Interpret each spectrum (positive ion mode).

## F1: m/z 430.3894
430.390 100 [C25H52NO4+ precursor], 297.279 30 [C19H37O2+],
175.029 7, 174.149 86 [C9H20NO2+],
173.033 7, 156.139 29 [C9H18NO+],
116.108 8 [C6H14NO+], 98.097 30 [C6H12N+],
95.086 6 [C7H11+], 90.977 8,
81.071 7 [C6H9+], 71.086 7 [C5H11+],
59.061 15, 57.071 9 [C4H9+]
Likely formula C25H51NO4 ([M+H]+, ion C25H52NO4+). Confidence 0.96. tR 6.6 min.
Chance of each structure for C25H51NO4 [M+H]+: CCCCCCCCCCCCCCCC(=O)OC(C)CN(CC(C)O)CC(C)O (in silico), p=0.19; not listed, p=0.81

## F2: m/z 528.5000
511.474 23 [C32H63O4+], 329.269 17 [C19H37O4+],
311.259 45, 147.066 38 [C6H11O4+],
129.055 46 [C6H9O3+], 111.045 31 [C6H7O2+],
101.060 35 [C5H9O2+], 99.118 6 [C7H15+],
91.929 11, 88.113 14,
85.102 63 [C6H13+], 71.086 100 [C5H11+],
59.061 29, 57.071 70 [C4H9+]
Likely formula C32H62O4 ([M+NH4]+, ion C32H66NO4+). Confidence 0.99. tR 6.4 min.
Chance of each structure for C32H62O4 [M+NH4]+: bis(11-methyldodecyl) hexanedioate, CC(C)CCCCCCCCCCOC(=O)CCCCC(=O)OCCCCCCCCCCC(C)C, p=0.23; ditridecyl hexanedioate, CCCCCCCCCCCCCOC(=O)CCCCC(=O)OCCCCCCCCCCCCC, p=0.06; bis(3-butylnonyl) hexanedioate, CCCCCCC(CCCC)CCOC(=O)CCCCC(=O)OCCC(CCCC)CCCCCC, p=0.05; not listed, p=0.66

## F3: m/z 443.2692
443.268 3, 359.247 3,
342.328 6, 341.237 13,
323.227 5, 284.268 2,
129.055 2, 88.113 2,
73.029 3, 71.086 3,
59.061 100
Not annotated. tR 6.5 min.

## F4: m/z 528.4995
511.472 26 [C32H63O4+], 329.269 21 [C19H37O4+],
311.259 46, 147.066 30 [C6H11O4+],
129.055 39 [C6H9O3+], 111.045 38 [C6H7O2+],
101.060 39 [C5H9O2+], 99.118 11 [C7H15+],
91.930 17, 88.113 23,
85.102 61 [C6H13+], 71.086 100 [C5H11+],
59.061 67, 57.071 70 [C4H9+]
Ion formula C32H66NO4+; adduct and structure open. Likely class: Fatty Acyls. Confidence 0.95. tR 6.5 min.

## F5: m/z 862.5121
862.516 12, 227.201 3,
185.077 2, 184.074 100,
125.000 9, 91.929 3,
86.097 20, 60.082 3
Unknown. tR 6.6 min.

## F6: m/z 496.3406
496.341 43 [C24H51NO7P+ precursor], 478.331 6 [C24H49NO6P+],
184.074 100 [C5H15NO4P+], 129.055 8 [C6H9O3+],
125.000 10 [C2H6O4P+], 111.045 7 [C6H7O2+],
104.108 76 [C5H14NO+], 101.060 6 [C5H9O2+],
86.097 27 [C5H12N+], 85.102 11 [C6H13+],
71.086 18 [C5H11+], 60.082 7 [C3H10N+],
59.061 7, 57.071 13 [C4H9+]
lysophosphatidylcholine; LPC 16:0; C24H50NO7P; [M+H]+. The spectrum gives chain length, not branching or attachment site. tR 6.6 min.

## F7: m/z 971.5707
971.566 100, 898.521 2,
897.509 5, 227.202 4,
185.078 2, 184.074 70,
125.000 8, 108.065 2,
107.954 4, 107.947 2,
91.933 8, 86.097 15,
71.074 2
Unassigned. tR 6.5 min.

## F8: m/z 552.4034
552.403 51 [C28H59NO7P+ precursor], 534.392 6 [C28H57NO6P+],
185.077 2, 184.074 100 [C5H15NO4P+],
125.000 11 [C2H6O4P+], 105.111 2,
104.108 77 [C5H14NO+], 102.128 6 [C6H16N+],
91.932 3, 89.060 2,
88.113 12 [C5H14N+], 86.097 28 [C5H12N+],
60.082 9 [C3H10N+], 59.061 58
LPC 20:0, C28H58NO7P, [M+H]+; lysophosphatidylcholine by its class-specific fragments. tR 6.5 min.

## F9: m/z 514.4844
497.459 28 [C31H61O4+], 315.254 13 [C18H35O4+],
311.259 31, 297.243 35,
147.065 31 [C6H11O4+], 129.055 56 [C6H9O3+],
111.045 49 [C6H7O2+], 101.060 47 [C5H9O2+],
99.118 15 [C7H15+], 88.113 22,
85.102 64 [C6H13+], 71.086 100 [C5H11+],
59.061 43, 57.071 86 [C4H9+]
Ion formula C31H64NO4+; adduct and structure open. Confidence 1.00. tR 6.4 min.

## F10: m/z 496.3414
496.340 28 [C24H51NO7P+ precursor], 184.074 100 [C5H15NO4P+],
147.065 3, 129.055 5 [C6H9O3+],
125.000 20 [C2H6O4P+], 104.108 75 [C5H14NO+],
101.060 4, 89.060 3,
86.097 40 [C5H12N+], 85.102 8 [C6H13+],
71.086 13 [C5H11+], 60.082 12 [C3H10N+],
59.061 7, 57.071 10 [C4H9+]
Lipid: LPC 16:0 (C24H50NO7P, [M+H]+). Branching and the place of the chain on the backbone are not determined. tR 6.4 min.

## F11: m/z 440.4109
440.411 100 [C27H54NO3+ precursor], 340.322 55 [C21H42NO2+],
300.289 9 [C18H38NO2+], 283.264 47 [C18H35O2+],
129.055 10 [C6H9O3+], 111.045 9 [C6H7O2+],
102.129 11 [C6H16N+], 102.092 26 [C5H12NO+],
91.930 13, 85.066 13 [C5H9O+],
71.086 11 [C5H11+], 62.061 19 [C2H8NO+],
59.061 12, 57.071 12 [C4H9+]
Likely formula C27H53NO3 ([M+H]+, ion C27H54NO3+). Confidence 0.93. tR 6.4 min.
Chance of each structure for C27H53NO3 [M+H]+: CCCCCCCCCCCCCCCC(=O)OCCN1C(C)(C)CC(O)CC1(C)C (in silico), p=0.20; not listed, p=0.80

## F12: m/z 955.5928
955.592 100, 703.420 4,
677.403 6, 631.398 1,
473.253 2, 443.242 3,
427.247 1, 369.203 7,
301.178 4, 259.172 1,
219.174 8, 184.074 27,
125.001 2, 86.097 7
No annotation. tR 6.6 min.

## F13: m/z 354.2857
354.285 3 [C17H40NO6+ precursor], 175.133 7 [C9H19O3+],
163.133 3, 119.071 3,
104.079 4, 103.076 100 [C5H11O2+],
101.097 3, 89.060 3,
87.045 11 [C4H7O2+], 59.050 21 [C3H7O+]
Likely formula C17H36O6 ([M+NH4]+, ion C17H40NO6+). Likely class: Organooxygen compounds. Confidence 0.95. tR 6.6 min.
Chance of each structure for C17H36O6 [M+NH4]+: CCCCOCCOCCOCOCCOCCOCCCC, p=0.42; not listed, p=0.58

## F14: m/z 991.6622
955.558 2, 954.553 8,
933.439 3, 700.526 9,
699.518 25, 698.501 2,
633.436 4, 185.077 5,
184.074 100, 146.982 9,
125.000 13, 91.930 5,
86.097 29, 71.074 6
Unknown. tR 6.6 min.

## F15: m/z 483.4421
297.243 27 [C18H33O3+], 147.065 36 [C6H11O4+],
129.055 51 [C6H9O3+], 111.044 57 [C6H7O2+],
104.107 10, 101.060 43 [C5H9O2+],
91.929 29, 89.061 12,
88.113 9, 85.102 82 [C6H13+],
85.029 19 [C4H5O2+], 71.086 100 [C5H11+],
59.061 63, 57.071 99 [C4H9+]
Likely formula C30H58O4 ([M+H]+, ion C30H59O4+). Likely class: Fatty Acyls. Confidence 0.97. tR 6.3 min.
Chance of each structure for C30H58O4 [M+H]+: bis(10-methylundecyl) hexanedioate, CC(C)CCCCCCCCCOC(=O)CCCCC(=O)OCCCCCCCCCC(C)C, p=0.24; didodecyl hexanedioate, CCCCCCCCCCCCOC(=O)CCCCC(=O)OCCCCCCCCCCCC, p=0.09; bis(2-ethyldecyl) hexanedioate, CCCCCCCCC(CC)COC(=O)CCCCC(=O)OCC(CC)CCCCCCCC, p=0.05; bis(2-butyloctyl) hexanedioate, CCCCCCC(CCCC)COC(=O)CCCCC(=O)OCC(CCCC)CCCCCC, p=0.04; not listed, p=0.58

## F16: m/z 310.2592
246.943 3, 237.112 5,
209.118 8, 175.133 6,
163.133 3, 131.107 16 [C7H15O2+],
104.079 3, 103.076 100 [C5H11O2+],
101.097 5 [C6H13O+], 91.934 3,
89.060 3, 87.045 12 [C4H7O2+],
59.050 37 [C3H7O+], 57.071 8 [C4H9+]
Likely formula C15H32O5 ([M+NH4]+, ion C15H36NO5+). Confidence 0.97. tR 6.4 min.
Chance of each structure for C15H32O5 [M+NH4]+: CCCCOCCOCCOCOCCOCCCC (in silico), p=0.19; not listed, p=0.81

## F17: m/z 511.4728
329.269 9 [C19H37O4+], 311.258 27 [C19H35O3+],
147.066 32 [C6H11O4+], 129.055 40 [C6H9O3+],
111.045 36 [C6H7O2+], 104.108 16,
101.060 34 [C5H9O2+], 99.117 10 [C7H15+],
88.113 9, 85.102 68 [C6H13+],
83.050 9 [C5H7O+], 71.086 100 [C5H11+],
59.061 36, 57.071 76 [C4H9+]
Ion formula C32H63O4+; adduct and structure open. Confidence 0.99. tR 6.6 min.

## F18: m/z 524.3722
524.372 41 [C26H55NO7P+ precursor], 506.360 5 [C26H53NO6P+],
479.267 4, 465.252 4,
185.077 5, 184.074 100 [C5H15NO4P+],
125.000 16 [C2H6O4P+], 105.111 3,
104.108 77 [C5H14NO+], 86.097 34 [C5H12N+],
71.086 2, 60.082 9 [C3H10N+],
59.061 3
Level 3: LPC 18:0 | C26H54NO7P | [M+H]+. tR 6.7 min.

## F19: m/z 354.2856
354.285 3 [C17H40NO6+ precursor], 175.133 7 [C9H19O3+],
163.133 3, 119.071 4,
104.079 4, 103.076 100 [C5H11O2+],
101.097 3, 89.060 3,
87.045 11 [C4H7O2+], 59.050 20 [C3H7O+]
Likely formula C17H36O6 ([M+NH4]+, ion C17H40NO6+). Confidence 0.95. tR 6.3 min.
Chance of each structure for C17H36O6 [M+NH4]+: CCCCOCCOCCOCOCCOCCOCCCC, p=0.42; not listed, p=0.58

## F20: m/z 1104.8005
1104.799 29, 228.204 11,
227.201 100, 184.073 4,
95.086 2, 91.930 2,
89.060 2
Unassigned. tR 6.4 min.

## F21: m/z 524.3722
524.372 42 [C26H55NO7P+ precursor], 506.362 6 [C26H53NO6P+],
185.078 3, 184.074 100 [C5H15NO4P+],
125.000 12 [C2H6O4P+], 105.111 2,
104.108 72 [C5H14NO+], 89.060 2,
86.097 24 [C5H12N+], 73.029 2,
71.086 3, 60.082 7 [C3H10N+],
59.061 38, 57.071 2
Fragments are those of a lysophosphatidylcholine. Mass fits LPC 18:0, C26H54NO7P, as [M+H]+. Branching and the place of the chain on the backbone are not determined. tR 6.5 min.

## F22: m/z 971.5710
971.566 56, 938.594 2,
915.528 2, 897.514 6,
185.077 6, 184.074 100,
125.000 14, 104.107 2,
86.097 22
No confident match or formula. tR 6.6 min.

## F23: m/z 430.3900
430.390 100 [C25H52NO4+ precursor], 297.279 29 [C19H37O2+],
175.153 4, 174.149 80 [C9H20NO2+],
156.139 24 [C9H18NO+], 116.108 5 [C6H14NO+],
98.097 23 [C6H12N+], 91.932 10,
90.977 9, 85.066 10 [C5H9O+],
81.071 5 [C6H9+], 71.086 10 [C5H11+],
59.061 13, 57.071 11 [C4H9+]
Likely formula C25H51NO4 ([M+H]+, ion C25H52NO4+). Likely class: Fatty Acyls. Confidence 0.96. tR 6.3 min.
Chance of each structure for C25H51NO4 [M+H]+: CCCCCCCCCCCCCCCC(=O)OC(C)CN(CC(C)O)CC(C)O (in silico), p=0.19; not listed, p=0.81

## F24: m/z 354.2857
354.286 3 [C17H40NO6+ precursor], 175.133 7 [C9H19O3+],
163.133 3, 119.071 4,
104.079 4, 103.076 100 [C5H11O2+],
101.097 4, 89.060 3,
87.045 12 [C4H7O2+], 59.050 22 [C3H7O+]
Likely formula C17H36O6 ([M+NH4]+, ion C17H40NO6+). Confidence 0.95. tR 6.5 min.
Chance of each structure for C17H36O6 [M+NH4]+: CCCCOCCOCCOCOCCOCCOCCCC, p=0.42; not listed, p=0.58

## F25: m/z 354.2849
354.286 3 [C17H40NO6+ precursor], 175.133 7 [C9H19O3+],
163.133 3, 119.071 4,
104.079 3, 103.076 100 [C5H11O2+],
101.097 4, 89.060 3,
87.045 11 [C4H7O2+], 59.050 21 [C3H7O+]
Likely formula C17H36O6 ([M+NH4]+, ion C17H40NO6+). Confidence 0.95. tR 6.8 min.
Chance of each structure for C17H36O6 [M+NH4]+: CCCCOCCOCCOCOCCOCCOCCCC, p=0.42; not listed, p=0.58

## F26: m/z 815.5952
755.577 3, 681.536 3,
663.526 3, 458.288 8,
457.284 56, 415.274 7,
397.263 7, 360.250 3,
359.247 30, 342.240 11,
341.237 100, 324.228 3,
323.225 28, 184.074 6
Not annotated. tR 6.7 min.

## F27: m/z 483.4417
443.267 30, 359.249 18,
341.237 55, 297.243 35 [C18H33O3+],
147.065 51 [C6H11O4+], 129.055 46 [C6H9O3+],
111.045 57 [C6H7O2+], 101.060 60 [C5H9O2+],
99.117 12 [C7H15+], 91.931 58,
85.102 67 [C6H13+], 71.086 100 [C5H11+],
59.061 55, 57.071 90 [C4H9+]
Likely formula C30H58O4 ([M+H]+, ion C30H59O4+). Likely class: Fatty Acyls. Confidence 0.95. tR 6.4 min.
Chance of each structure for C30H58O4 [M+H]+: bis(10-methylundecyl) hexanedioate, CC(C)CCCCCCCCCOC(=O)CCCCC(=O)OCCCCCCCCCC(C)C, p=0.24; didodecyl hexanedioate, CCCCCCCCCCCCOC(=O)CCCCC(=O)OCCCCCCCCCCCC, p=0.09; bis(2-ethyldecyl) hexanedioate, CCCCCCCCC(CC)COC(=O)CCCCC(=O)OCC(CC)CCCCCCCC, p=0.05; bis(2-butyloctyl) hexanedioate, CCCCCCC(CCCC)COC(=O)CCCCC(=O)OCC(CCCC)CCCCCC, p=0.04; not listed, p=0.58

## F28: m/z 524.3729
524.372 49 [C26H55NO7P+ precursor], 506.361 7 [C26H53NO6P+],
185.077 3, 184.074 100 [C5H15NO4P+],
125.000 8 [C2H6O4P+], 105.111 3,
104.108 73 [C5H14NO+], 89.060 5,
86.097 20 [C5H12N+], 60.082 6 [C3H10N+],
59.061 3
[M+H]+ of LPC 18:0, C26H54NO7P (rule-based lipid annotation). tR 6.4 min.

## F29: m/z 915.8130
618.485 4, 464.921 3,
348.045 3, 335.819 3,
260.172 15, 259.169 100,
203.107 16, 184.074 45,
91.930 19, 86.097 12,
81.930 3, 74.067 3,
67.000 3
No confident match or formula. tR 6.5 min.

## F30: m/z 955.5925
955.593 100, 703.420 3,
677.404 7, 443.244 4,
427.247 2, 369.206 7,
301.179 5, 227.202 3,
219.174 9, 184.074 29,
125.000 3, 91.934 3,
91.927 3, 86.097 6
No confident match or formula. tR 6.5 min.

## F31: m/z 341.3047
341.305 100 [C21H41O3+ precursor], 301.142 9,
123.117 4 [C9H15+], 109.102 9 [C8H13+],
97.102 7 [C7H13+], 95.086 18 [C7H11+],
85.102 16 [C6H13+], 83.086 9 [C6H11+],
81.071 14 [C6H9+], 71.086 29 [C5H11+],
69.071 7 [C5H9+], 67.055 6 [C5H7+],
57.071 29 [C4H9+], 57.034 10 [C3H5O+]
Ion formula C21H41O3+; adduct and structure open. Likely class: Glycerolipids. May be an in-source fragment. Confidence 1.00. tR 6.8 min.

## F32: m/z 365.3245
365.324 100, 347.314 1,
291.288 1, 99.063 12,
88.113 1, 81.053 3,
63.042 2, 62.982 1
Unknown. tR 6.7 min.

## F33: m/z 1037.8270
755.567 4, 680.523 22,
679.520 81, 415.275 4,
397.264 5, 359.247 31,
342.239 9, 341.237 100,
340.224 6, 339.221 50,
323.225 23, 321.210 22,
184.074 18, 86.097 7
No confident match or formula. tR 6.7 min.

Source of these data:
Organism: Homo sapiens
Instrument: Q-Exactive
Study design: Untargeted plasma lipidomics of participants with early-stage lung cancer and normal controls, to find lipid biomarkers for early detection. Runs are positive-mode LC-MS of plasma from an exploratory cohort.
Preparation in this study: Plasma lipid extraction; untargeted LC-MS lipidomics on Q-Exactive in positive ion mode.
Method: positive mode LC-MS, Q-Exactive
Clinical group: normal control
Material: plasma
Project: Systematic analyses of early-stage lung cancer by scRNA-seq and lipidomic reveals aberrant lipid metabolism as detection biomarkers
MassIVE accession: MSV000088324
